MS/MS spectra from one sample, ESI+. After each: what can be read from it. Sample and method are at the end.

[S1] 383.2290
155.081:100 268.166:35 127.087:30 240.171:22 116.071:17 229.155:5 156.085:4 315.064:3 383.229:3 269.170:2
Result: Ion C18H31N4O5+, likely [M+H]+ of C18H30N4O5; structure open. Retention 130 s.
Peaks:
116.071: C5H10NO2+
127.087: C6H11N2O+
155.081: C7H11N2O2+
229.155: C11H21N2O3+ (C7H10N2O2 lost)
240.171: C12H22N3O2+ (C6H9NO3 lost)
268.166: C13H22N3O3+ (C5H9NO2 lost)
383.229: C18H31N4O5+ precursor
Ranked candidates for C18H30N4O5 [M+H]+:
CCC(C)C(NC(=O)C1CCCN1C(=O)CN)C(=O)N1CCCC1C(=O)O, p=0.16
CC(C)CC(NC(=O)C1CCCN1C(=O)CN)C(=O)N1CCCC1C(=O)O (in silico), p=0.04
not listed, p=0.80

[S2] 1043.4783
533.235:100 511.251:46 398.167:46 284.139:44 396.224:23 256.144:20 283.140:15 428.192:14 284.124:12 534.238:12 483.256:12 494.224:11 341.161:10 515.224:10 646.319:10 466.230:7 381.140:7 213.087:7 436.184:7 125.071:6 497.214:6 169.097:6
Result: No confident match or formula. Retention 186 s.

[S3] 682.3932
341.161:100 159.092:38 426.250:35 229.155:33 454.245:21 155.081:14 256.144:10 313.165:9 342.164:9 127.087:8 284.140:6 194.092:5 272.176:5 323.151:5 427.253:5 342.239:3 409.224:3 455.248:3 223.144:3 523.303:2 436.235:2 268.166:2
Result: Not annotated. Retention 251 s.

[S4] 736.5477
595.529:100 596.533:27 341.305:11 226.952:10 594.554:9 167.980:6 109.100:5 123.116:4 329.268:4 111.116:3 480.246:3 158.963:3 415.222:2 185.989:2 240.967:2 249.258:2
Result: Ion formula C39H79NO9P+; adduct and structure open. Retention 645 s.
Peaks:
109.100: C8H13+
341.305: C21H41O3+
595.529: C37H71O5+ (C2H8NO4P lost)

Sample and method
Sample origin: Streptomyces sp.
Acquired on: Q Exactive
Sample: material: culture extract; extract: methanol; medium: ISP-2 agar; method: C18 reversed phase, positive mode DDA, Q Exactive; time: 14 days
Data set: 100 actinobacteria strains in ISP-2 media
